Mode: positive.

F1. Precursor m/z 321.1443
(152.0706, 1000) [C8H10NO2+]
(147.0440, 396) [C9H7O2+]
(124.0758, 305) [C7H10NO+]
(180.0654, 219) [C9H10NO3+]
(303.1334, 200) [C16H19N2O4+ (loss of H2O)]
(96.0813, 150) [C6H10N+]
(79.0548, 144) [C6H7+]
(285.1231, 138) [C16H17N2O3+ (loss of 2 H2O)]
(321.1475, 130) [C16H21N2O5+ (precursor)]
(119.0494, 125) [C8H7O+]
(91.0547, 99) [C7H7+]
(138.0548, 89) [C7H8NO2+]
(243.1132, 89) [C14H15N2O2+ (loss of C2H6O3)]
(70.0659, 87) [C4H8N+]
(81.0705, 77) [C6H9+]
(67.0550, 76) [C5H7+]
(170.0818, 73) [C8H12NO3+]
(122.0602, 71) [C7H8NO+]
(136.0759, 70) [C8H10NO+]
(95.0496, 66) [C6H7O+]
(261.0875, 62) [C13H13N2O4+ (loss of C3H8O)]
(93.0703, 56) [C7H9+]
(69.0706, 55) [C5H9+]
(261.1238, 55) [C14H17N2O3+ (loss of C2H4O2)]
(95.0861, 52) [C7H11+]
(120.0814, 51) [C8H10N+]
(121.1014, 51) [C9H13+]
(198.0758, 50) [C9H12NO4+]
Interpretation: Ion C16H21N2O5+, likely [M+H]+ of C16H20N2O5; structure open. Likely class: Pyridines and derivatives. CE 27.5.
Candidates for C16H20N2O5 [M+H]+, with the chance of each: 7% Cc1ncc(C[n+]2cc(CO)c(CO)c([O-])c2C)c(CO)c1O | 4% Cc1ncc(CO)c(Cc2nc(C)c(O)c(CO)c2CO)c1O | 4% Cc1ncc(Cc2nc(C)c(O)c(CO)c2CO)c(CO)c1O | 4% Cc1ncc(COc2c(C)ncc(CO)c2CO)c(CO)c1O | 3% Cc1ncc(COCc2c(CO)cnc(C)c2O)c(CO)c1O | 78% something else

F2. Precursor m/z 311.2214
(293.2108, 1000) [C18H29O3+ (loss of H2O)]
(55.0551, 701) [C4H7+]
(81.0705, 554) [C6H9+]
(163.1116, 546) [C11H15O+]
(83.0861, 496) [C6H11+]
(67.0550, 461) [C5H7+]
(275.2006, 414) [C18H27O2+ (loss of 2 H2O)]
(95.0496, 412) [C6H7O+]
(97.1016, 388) [C7H13+]
(125.0962, 373) [C8H13O+]
(79.0548, 338) [C6H7+]
(81.0341, 284) [C5H5O+]
(91.0547, 260) [C7H7+]
(71.0862, 253) [C5H11+]
(107.0858, 241) [C8H11+]
(93.0703, 234) [C7H9+]
(83.0498, 227) [C5H7O+]
(195.1379, 212) [C12H19O2+]
(189.1122, 211) [C9H17O4+]
(69.0706, 194) [C5H9+]
(99.0808, 192) [C6H11O+]
(105.0704, 176) [C8H9+]
(95.0861, 174) [C7H11+]
(109.1014, 165) [C8H13+]
(119.0859, 147) [C9H11+]
(131.0858, 146) [C10H11+]
(223.1331, 137) [C13H19O3+ (loss of C5H12O)]
(149.0963, 134) [C10H13O+]
Interpretation: The ion is C18H31O4+. CE 27.5.

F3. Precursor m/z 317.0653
(317.0652, 1000) [C16H13O7+ (precursor)]
(302.0418, 229) [C15H10O7+•]
(153.0181, 201) [C7H5O4+]
(229.0493, 84) [C13H9O4+ (loss of C3H4O3)]
(285.0392, 77) [C15H9O6+ (loss of CH4O)]
(274.0468, 75) [C14H10O6+•]
(257.0443, 46) [C14H9O5+ (loss of C2H4O2)]
(228.0415, 42) [C13H8O4+•]
(245.0443, 41) [C13H9O5+ (loss of C3H4O2)]
(273.0392, 37) [C14H9O6+ (loss of C2H4O)]
(92.0262, 34) [C6H4O+•]
(217.0493, 34) [C12H9O4+]
(246.0520, 34) [C13H10O5+•]
(93.0340, 31) [C6H5O+]
(121.0286, 23) [C7H5O2+]
(203.0335, 19) [C11H7O4+]
(139.0388, 18) [C7H7O3+]
(201.0547, 17) [C12H9O3+]
(218.0574, 15)
(151.0391, 14) [C8H7O3+]
(126.0313, 13)
(231.0283, 12) [C12H7O5+ (loss of C4H6O2)]
(165.0183, 11) [C8H5O4+]
Interpretation: The ion is C16H13O7+. Likely class: Flavonoids. CE 27.5.

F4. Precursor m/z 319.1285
(301.1178, 1000) [C16H17N2O4+ (loss of H2O)]
(272.0789, 420) [C14H12N2O4+•]
(214.1226, 158) [C14H16NO+]
(258.1124, 148) [C15H16NO3+ (loss of CH3NO2)]
(283.1076, 103) [C16H15N2O3+ (loss of 2 H2O)]
(319.1262, 99) [C16H19N2O5+ (precursor)]
(255.1136, 98) [C15H15N2O2+ (loss of CH2O2 + H2O)]
(95.0496, 95) [C6H7O+]
(81.0704, 86) [C6H9+]
(93.0703, 85) [C7H9+]
(270.0999, 80)
(240.1044, 79)
(105.0702, 68) [C8H9+]
(95.0859, 67) [C7H11+]
(208.0593, 61)
(273.0864, 61) [C14H13N2O4+ (loss of C2H6O)]
(67.0549, 59) [C5H7+]
(91.0547, 57) [C7H7+]
(107.0859, 57) [C8H11+]
(109.1014, 57) [C8H13+]
(241.0617, 52) [C13H9N2O3+ (loss of C3H10O2)]
(211.0501, 51)
(227.1170, 51)
(241.0966, 51) [C14H13N2O2+ (loss of C2H6O3)]
(55.0550, 49) [C4H7+]
(228.1046, 48)
(79.0549, 47) [C6H7+]
(302.1228, 47)
Interpretation: Ion C16H19N2O5+, likely [M+H]+ of C16H18N2O5; structure open. CE 27.5.

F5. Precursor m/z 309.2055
(107.0494, 1000) [C7H7O+]
(135.0803, 427) [C9H11O+]
(79.0548, 416) [C6H7+]
(67.0550, 275) [C5H7+]
(291.1949, 215) [C18H27O3+ (loss of H2O)]
(119.0856, 214) [C9H11+]
(55.0550, 197) [C4H7+]
(109.1014, 196) [C8H13+]
(91.0547, 194) [C7H7+]
(173.1173, 188) [C9H17O3+]
(81.0705, 184) [C6H9+]
(93.0704, 179) [C7H9+]
(107.0858, 179) [C8H11+]
(273.1845, 151) [C18H25O2+ (loss of 2 H2O)]
(97.1016, 133) [C7H13+]
(105.0701, 110) [C8H9+]
(95.0496, 99) [C6H7O+]
(95.0860, 97) [C7H11+]
(117.0701, 95) [C9H9+]
(147.0802, 92) [C10H11O+]
(83.0861, 83) [C6H11+]
(125.0961, 82) [C8H13O+]
(137.0962, 73) [C9H13O+]
(145.1012, 70) [C11H13+]
(121.1012, 69) [C9H13+]
(69.0706, 68) [C5H9+]
(131.0854, 68) [C10H11+]
(70.0405, 62)
Interpretation: The ion is C18H29O4+. CE 27.5.

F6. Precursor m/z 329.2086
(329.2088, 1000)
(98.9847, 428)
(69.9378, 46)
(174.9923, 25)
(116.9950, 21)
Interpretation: Not annotated. CE 27.5.

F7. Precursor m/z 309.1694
(95.0496, 1000) [C6H7O+]
(123.0443, 805) [C7H7O2+]
(235.1328, 694) [C14H19O3+ (loss of C3H6O2)]
(67.0550, 609) [C5H7+]
(81.0341, 543) [C5H5O+]
(309.1697, 503) [C17H25O5+ (precursor)]
(81.0705, 496) [C6H9+]
(109.0288, 411) [C6H5O2+]
(109.1015, 375) [C8H13+]
(79.0549, 373) [C6H7+]
(137.0962, 348) [C9H13O+]
(93.0704, 294) [C7H9+]
(91.0547, 274) [C7H7+]
(163.1117, 274) [C11H15O+]
(165.0911, 236) [C10H13O2+]
(107.0859, 230) [C8H11+]
(57.0344, 223) [C3H5O+]
(55.0551, 212) [C4H7+]
(107.0496, 205) [C7H7O+]
(105.0703, 203) [C8H9+]
(145.1011, 184) [C11H13+]
(207.1379, 184) [C13H19O2+]
(119.0857, 163) [C9H11+]
(95.0860, 160) [C7H11+]
(135.0804, 157) [C9H11O+]
(189.1272, 148) [C13H17O+]
(117.0701, 145) [C9H9+]
(109.0652, 142) [C7H9O+]
Interpretation: The ion is C17H25O5+. CE 27.5.

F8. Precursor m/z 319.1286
(301.1182, 1000) [C16H17N2O4+ (loss of H2O)]
(273.1232, 538) [C15H17N2O3+ (loss of CH2O2)]
(272.1152, 364) [C15H16N2O3+•]
(319.1296, 346) [C16H19N2O5+ (precursor)]
(216.1053, 213)
(156.0842, 172)
(255.1128, 170) [C15H15N2O2+ (loss of CH2O2 + H2O)]
(227.1175, 168) [C14H15N2O+ (loss of C2H4O4)]
(271.1073, 167) [C15H15N2O3+ (loss of CH4O2)]
(270.0996, 157) [C15H14N2O3+•]
(283.1073, 154) [C16H15N2O3+ (loss of 2 H2O)]
(166.0501, 148) [C8H8NO3+]
(259.1102, 129)
(226.1098, 121) [C14H14N2O+•]
(126.0915, 93) [C7H12NO+]
(138.0914, 86) [C8H12NO+]
(86.0064, 79)
(212.0939, 74)
(70.0660, 70) [C4H8N+]
(72.0816, 67) [C4H10N+]
(81.0705, 67) [C6H9+]
(225.1022, 66) [C14H13N2O+ (loss of C2H6O4)]
(211.0862, 62) [C13H11N2O+]
(55.0550, 61) [C4H7+]
(67.0551, 61) [C5H7+]
(198.0948, 59)
(138.0549, 58) [C7H8NO2+]
(228.1039, 56)
Interpretation: Ion C16H19N2O5+, likely [M+H]+ of C16H18N2O5; structure open. CE 27.5.

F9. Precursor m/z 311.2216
(293.2114, 1000) [C18H29O3+ (loss of H2O)]
(95.0497, 667) [C6H7O+]
(237.1482, 525) [C14H21O3+ (loss of C4H10O)]
(81.0705, 492) [C6H9+]
(275.2007, 443) [C18H27O2+ (loss of 2 H2O)]
(69.0706, 413) [C5H9+]
(67.0550, 378) [C5H7+]
(55.0551, 364) [C4H7+]
(79.0550, 352) [C6H7+]
(93.0703, 346) [C7H9+]
(95.0861, 307) [C7H11+]
(111.0446, 275) [C6H7O2+]
(91.0548, 264) [C7H7+]
(107.0859, 263) [C8H11+]
(105.0701, 237) [C8H9+]
(83.0499, 212) [C5H7O+]
(97.0652, 206) [C6H9O+]
(119.0860, 193) [C9H11+]
(83.0861, 181) [C6H11+]
(135.0806, 167) [C9H11O+]
(81.0341, 161) [C5H5O+]
(121.1012, 161) [C9H13+]
(71.0862, 144) [C5H11+]
(135.1166, 141) [C10H15+]
(163.1116, 134) [C11H15O+]
(70.0406, 129)
(131.0855, 128) [C10H11+]
(117.0702, 126) [C9H9+]
Interpretation: The ion is C18H31O4+. CE 27.5.

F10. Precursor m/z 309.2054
(107.0495, 1000) [C7H7O+]
(79.0549, 490) [C6H7+]
(135.0804, 456) [C9H11O+]
(137.0597, 368) [C8H9O2+]
(67.0550, 337) [C5H7+]
(291.1953, 324) [C18H27O3+ (loss of H2O)]
(138.0631, 267)
(109.1015, 262) [C8H13+]
(55.0551, 247) [C4H7+]
(81.0705, 245) [C6H9+]
(119.0857, 245) [C9H11+]
(93.0704, 230) [C7H9+]
(91.0547, 217) [C7H7+]
(173.1171, 202) [C9H17O3+]
(107.0859, 198) [C8H11+]
(95.0860, 160) [C7H11+]
(273.1846, 150) [C18H25O2+ (loss of 2 H2O)]
(125.0961, 129) [C8H13O+]
(121.1015, 127) [C9H13+]
(97.1016, 126) [C7H13+]
(105.0702, 115) [C8H9+]
(95.0496, 111) [C6H7O+]
(117.0702, 108) [C9H9+]
(83.0863, 105) [C6H11+]
(131.0855, 105) [C10H11+]
(69.0705, 93) [C5H9+]
(137.0960, 92) [C9H13O+]
(147.0799, 86) [C10H11O+]
Interpretation: The ion is C18H29O4+. CE 27.5.

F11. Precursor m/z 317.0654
(317.0652, 1000) [C16H13O7+ (precursor)]
(302.0419, 229) [C15H10O7+•]
(153.0182, 186) [C7H5O4+]
(285.0391, 85) [C15H9O6+ (loss of CH4O)]
(229.0494, 75) [C13H9O4+ (loss of C3H4O3)]
(274.0471, 72) [C14H10O6+•]
(257.0442, 42) [C14H9O5+ (loss of C2H4O2)]
(245.0442, 39) [C13H9O5+ (loss of C3H4O2)]
(273.0391, 38) [C14H9O6+ (loss of C2H4O)]
(217.0495, 36) [C12H9O4+]
(228.0414, 35) [C13H8O4+•]
(92.0262, 34) [C6H4O+•]
(246.0517, 34) [C13H10O5+•]
(93.0340, 27) [C6H5O+]
(121.0284, 22) [C7H5O2+]
(201.0543, 16) [C12H9O3+]
(151.0388, 14) [C8H7O3+]
(203.0337, 14) [C11H7O4+]
(72.0816, 12)
(139.0391, 12) [C7H7O3+]
(126.0311, 11)
(165.0182, 11) [C8H5O4+]
(231.0291, 11) [C12H7O5+ (loss of C4H6O2)]
(65.0394, 10) [C5H5+]
Interpretation: The ion is C16H13O7+. Likely class: Flavonoids. CE 27.5.

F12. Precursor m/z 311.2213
(293.2108, 1000) [C18H29O3+ (loss of H2O)]
(55.0551, 156) [C4H7+]
(209.1170, 155) [C12H17O3+]
(237.1122, 142)
(97.1016, 120) [C7H13+]
(83.0861, 96) [C6H11+]
(71.0863, 93) [C5H11+]
(67.0549, 82) [C5H7+]
(125.0962, 75) [C8H13O+]
(81.0705, 72) [C6H9+]
(79.0548, 70) [C6H7+]
(69.0706, 68) [C5H9+]
(57.0708, 67) [C4H9+]
(93.0702, 67) [C7H9+]
(99.0809, 67) [C6H11O+]
(275.1999, 61) [C18H27O2+ (loss of 2 H2O)]
(107.0858, 53) [C8H11+]
(121.0648, 51) [C8H9O+]
(95.0860, 49) [C7H11+]
Interpretation: The ion is C18H31O4+. CE 27.5.

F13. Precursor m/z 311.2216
(293.2110, 1000) [C18H29O3+ (loss of H2O)]
(275.2005, 889) [C18H27O2+ (loss of 2 H2O)]
(95.0497, 884) [C6H7O+]
(223.1329, 796) [C13H19O3+ (loss of C5H12O)]
(55.0551, 682) [C4H7+]
(67.0550, 563) [C5H7+]
(93.0704, 494) [C7H9+]
(107.0859, 447) [C8H11+]
(111.0444, 446) [C6H7O2+]
(83.0861, 432) [C6H11+]
(81.0705, 410) [C6H9+]
(149.0961, 404) [C10H13O+]
(79.0549, 395) [C6H7+]
(83.0498, 391) [C5H7O+]
(95.0860, 372) [C7H11+]
(163.1117, 360) [C11H15O+]
(69.0706, 320) [C5H9+]
(97.1016, 316) [C7H13+]
(125.0964, 309) [C8H13O+]
(121.1014, 277) [C9H13+]
(109.1016, 271) [C8H13+]
(91.0547, 269) [C7H7+]
(189.1121, 266) [C9H17O4+]
(145.1011, 261) [C11H13+]
(119.0857, 256) [C9H11+]
(209.1166, 232) [C12H17O3+]
(105.0703, 228) [C8H9+]
(55.0187, 197) [C3H3O+]
Interpretation: The ion is C18H31O4+. CE 27.5.

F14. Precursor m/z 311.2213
(95.0860, 1000) [C7H11+]
(155.1066, 924) [C9H15O2+]
(209.1171, 847) [C12H17O3+]
(237.1120, 703)
(293.2108, 607) [C18H29O3+ (loss of H2O)]
(67.0550, 436) [C5H7+]
(109.1015, 339) [C8H13+]
(57.0707, 282) [C4H9+]
(151.1118, 243) [C10H15O+]
(71.0863, 239) [C5H11+]
(137.0961, 230) [C9H13O+]
(133.1013, 218) [C10H13+]
(93.0703, 216) [C7H9+]
(111.0443, 185) [C6H7O2+]
(55.0551, 179) [C4H7+]
(99.0809, 171) [C6H11O+]
(85.0289, 170) [C4H5O2+]
(123.0804, 170) [C8H11O+]
(91.0548, 169) [C7H7+]
(119.0856, 159) [C9H11+]
(275.2002, 157) [C18H27O2+ (loss of 2 H2O)]
(153.0542, 156) [C8H9O3+]
(81.0704, 144) [C6H9+]
(251.2005, 141) [C16H27O2+ (loss of C2H4O2)]
(71.0498, 121) [C4H7O+]
(255.1221, 119)
(191.1066, 117)
(95.0495, 112) [C6H7O+]
Interpretation: The ion is C18H31O4+. CE 27.5.

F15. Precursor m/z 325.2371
(293.2109, 1000) [C18H29O3+ (loss of CH4O)]
(67.0550, 632) [C5H7+]
(81.0705, 573) [C6H9+]
(275.2007, 512) [C18H27O2+ (loss of CH6O2)]
(93.0704, 389) [C7H9+]
(95.0860, 375) [C7H11+]
(55.0551, 339) [C4H7+]
(133.1012, 335) [C10H13+]
(79.0549, 328) [C6H7+]
(107.0858, 321) [C8H11+]
(69.0707, 309) [C5H9+]
(151.1118, 279) [C10H15O+]
(109.1017, 273) [C8H13+]
(83.0861, 250) [C6H11+]
(105.0702, 245) [C8H9+]
(91.0548, 233) [C7H7+]
(121.1012, 197) [C9H13+]
(119.0856, 190) [C9H11+]
(95.0495, 182) [C6H7O+]
(325.2389, 169) [C19H33O4+ (precursor)]
(135.1170, 164) [C10H15+]
(97.1014, 155) [C7H13+]
(247.2066, 146) [C17H27O+ (loss of C2H6O3)]
(137.0961, 143) [C9H13O+]
(145.1010, 139) [C11H13+]
(307.2261, 135) [C19H31O3+ (loss of H2O)]
(55.0187, 123) [C3H3O+]
(125.0963, 122) [C8H13O+]
Interpretation: The ion is C19H33O4+. CE 27.5.

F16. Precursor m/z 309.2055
(113.0599, 1000) [C6H9O2+]
(109.0650, 461) [C7H9O+]
(291.1950, 388) [C18H27O3+ (loss of H2O)]
(57.0343, 339) [C3H5O+]
(135.0805, 339) [C9H11O+]
(85.0653, 334) [C5H9O+]
(95.0496, 328) [C6H7O+]
(67.0550, 298) [C5H7+]
(79.0548, 178) [C6H7+]
(81.0704, 141) [C6H9+]
(273.1846, 123) [C18H25O2+ (loss of 2 H2O)]
(217.1584, 112) [C15H21O+ (loss of C3H8O3)]
(91.0546, 110) [C7H7+]
(93.0703, 104) [C7H9+]
(107.0857, 103) [C8H11+]
(131.0855, 78) [C10H11+]
(145.1011, 70) [C11H13+]
(105.0702, 67) [C8H9+]
(95.0857, 64) [C7H11+]
(117.0700, 60) [C9H9+]
(107.0495, 54) [C7H7O+]
(119.0856, 52) [C9H11+]
(55.0186, 48) [C3H3O+]
(135.1167, 45) [C10H15+]
(161.0956, 45) [C11H13O+]
(83.0860, 44) [C6H11+]
Interpretation: The ion is C18H29O4+. CE 27.5.

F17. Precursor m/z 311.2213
(209.1170, 1000) [C12H17O3+]
(237.1119, 822)
(57.0706, 429) [C4H9+]
(67.0549, 415) [C5H7+]
(81.0705, 399) [C6H9+]
(275.2007, 384) [C18H27O2+ (loss of 2 H2O)]
(93.0704, 303) [C7H9+]
(193.0492, 279)
(95.0861, 273) [C7H11+]
(111.0444, 258) [C6H7O2+]
(55.0551, 246) [C4H7+]
(79.0550, 245) [C6H7+]
(293.2101, 240)
(107.0859, 227) [C8H11+]
(109.1016, 211) [C8H13+]
(69.0706, 205) [C5H9+]
(83.0498, 192) [C5H7O+]
(153.0546, 191) [C8H9O3+]
(105.0701, 174) [C8H9+]
(119.0856, 169) [C9H11+]
(83.0861, 165) [C6H11+]
(149.0231, 163)
(91.0546, 155) [C7H7+]
(255.1233, 150)
(163.1116, 147) [C11H15O+]
(95.0493, 125) [C6H7O+]
(109.0649, 120) [C7H9O+]
(133.1011, 115) [C10H13+]
Interpretation: The ion is C18H31O4+. CE 27.5.

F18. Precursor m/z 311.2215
(293.2108, 1000) [C18H29O3+ (loss of H2O)]
(149.0598, 400) [C9H9O2+]
(209.1174, 303) [C12H17O3+]
(237.1121, 249)
(81.0705, 229) [C6H9+]
(55.0551, 214) [C4H7+]
(93.0704, 193) [C7H9+]
(67.0551, 171) [C5H7+]
(95.0860, 164) [C7H11+]
(79.0549, 139) [C6H7+]
(69.0707, 138) [C5H9+]
(91.0547, 138) [C7H7+]
(71.0862, 118) [C5H11+]
(107.0857, 112) [C8H11+]
(57.0707, 104) [C4H9+]
(275.2007, 100) [C18H27O2+ (loss of 2 H2O)]
(83.0861, 94) [C6H11+]
(105.0701, 82) [C8H9+]
(97.1016, 75) [C7H13+]
(107.0496, 73) [C7H7O+]
(121.1014, 73) [C9H13+]
(121.0652, 72) [C8H9O+]
(95.0497, 69) [C6H7O+]
(165.1269, 69) [C11H17O+]
(119.0860, 66) [C9H11+]
(57.0342, 61) [C3H5O+]
(111.0443, 61) [C6H7O2+]
(133.1015, 60) [C10H13+]
Interpretation: The ion is C18H31O4+. CE 27.5.

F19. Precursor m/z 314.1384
(177.0546, 1000) [C10H9O3+ feruloyl acylium]
(121.0650, 546) [C8H9O+]
(145.0284, 545) [C9H5O2+]
(314.1379, 208) [C18H20NO4+ (precursor)]
(120.0810, 201)
(117.0338, 184) [C8H5O+]
(121.0842, 158)
(93.0704, 121) [C7H9+]
(103.0546, 94) [C8H7+]
(91.0546, 76) [C7H7+ benzyl/tropylium]
(149.0597, 58) [C9H9O2+]
(89.0391, 53) [C7H5+]
Interpretation: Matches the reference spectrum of feruloyltyramine. Formula C18H19NO4, ion [M+H]+, structure COc1cc(C=CC(=O)NCCc2ccc(O)cc2)ccc1O. CE 27.5.

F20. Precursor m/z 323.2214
(113.0600, 1000) [C6H9O2+]
(291.1953, 429) [C18H27O3+ (loss of CH4O)]
(95.0497, 361) [C6H7O+]
(57.0344, 296) [C3H5O+]
(85.0654, 290) [C5H9O+]
(109.0651, 264) [C7H9O+]
(67.0550, 243) [C5H7+]
(135.0805, 213) [C9H11O+]
(273.1847, 144) [C18H25O2+ (loss of CH6O2)]
(81.0705, 135) [C6H9+]
(79.0548, 105) [C6H7+]
(93.0705, 92) [C7H9+]
(91.0549, 89) [C7H7+]
(105.0701, 85) [C8H9+]
(217.1592, 74) [C15H21O+]
(107.0861, 72) [C8H11+]
(145.1013, 68) [C11H13+]
(95.0860, 61) [C7H11+]
(131.0857, 60) [C10H11+]
(119.0859, 58) [C9H11+]
(55.0187, 57) [C3H3O+]
(117.0700, 51) [C9H9+]
(55.0550, 48) [C4H7+]
(111.0444, 47) [C6H7O2+]
(70.0695, 43)
(161.0961, 40) [C11H13O+]
Interpretation: The ion is C19H31O4+. CE 27.5.

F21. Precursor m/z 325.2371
(293.2111, 1000) [C18H29O3+ (loss of CH4O)]
(81.0705, 918) [C6H9+]
(67.0550, 835) [C5H7+]
(69.0706, 780) [C5H9+]
(275.2002, 779) [C18H27O2+ (loss of CH6O2)]
(95.0859, 734) [C7H11+]
(151.1117, 732) [C10H15O+]
(55.0551, 638) [C4H7+]
(133.1011, 624) [C10H13+]
(109.1014, 597) [C8H13+]
(93.0703, 559) [C7H9+]
(79.0548, 533) [C6H7+]
(83.0862, 512) [C6H11+]
(107.0859, 481) [C8H11+]
(91.0547, 403) [C7H7+]
(95.0497, 360) [C6H7O+]
(105.0702, 338) [C8H9+]
(69.8813, 307)
(119.0857, 257) [C9H11+]
(97.1015, 251) [C7H13+]
(121.1013, 247) [C9H13+]
(71.0862, 245) [C5H11+]
(183.1378, 233) [C11H19O2+]
(57.0706, 229) [C4H9+]
(135.1169, 225) [C10H15+]
(131.0857, 224) [C10H11+]
(307.2264, 223) [C19H31O3+ (loss of H2O)]
(247.2062, 200) [C17H27O+ (loss of C2H6O3)]
Interpretation: The ion is C19H33O4+. CE 27.5.

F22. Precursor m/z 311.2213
(293.2108, 1000) [C18H29O3+ (loss of H2O)]
(67.0550, 879) [C5H7+]
(95.0860, 751) [C7H11+]
(109.1015, 649) [C8H13+]
(139.1118, 611) [C9H15O+]
(71.0863, 597) [C5H11+]
(155.1065, 516) [C9H15O2+]
(275.2004, 426) [C18H27O2+ (loss of 2 H2O)]
(81.0704, 406) [C6H9+]
(99.0809, 385) [C6H11O+]
(93.0702, 365) [C7H9+]
(151.1118, 363) [C10H15O+]
(55.0550, 341) [C4H7+]
(91.0547, 243) [C7H7+]
(173.1175, 236) [C9H17O3+]
(79.0549, 234) [C6H7+]
(137.0960, 218) [C9H13O+]
(119.0855, 217) [C9H11+]
(83.0498, 208) [C5H7O+]
(95.0496, 172) [C6H7O+]
(71.0499, 168) [C4H7O+]
(69.0706, 166) [C5H9+]
(161.0954, 163) [C11H13O+]
(177.1280, 160) [C12H17O+]
(97.1015, 158) [C7H13+]
(133.1013, 153) [C10H13+]
(311.2220, 153) [C18H31O4+ (precursor)]
(83.0861, 143) [C6H11+]
Interpretation: The ion is C18H31O4+. CE 27.5.

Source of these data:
Study organism: Vachellia farnesiana
Mass spectrometer: Q Exactive
Dataset: Reference metabolome of Vachellia farnesiana, several tissues, redundant spectra removed
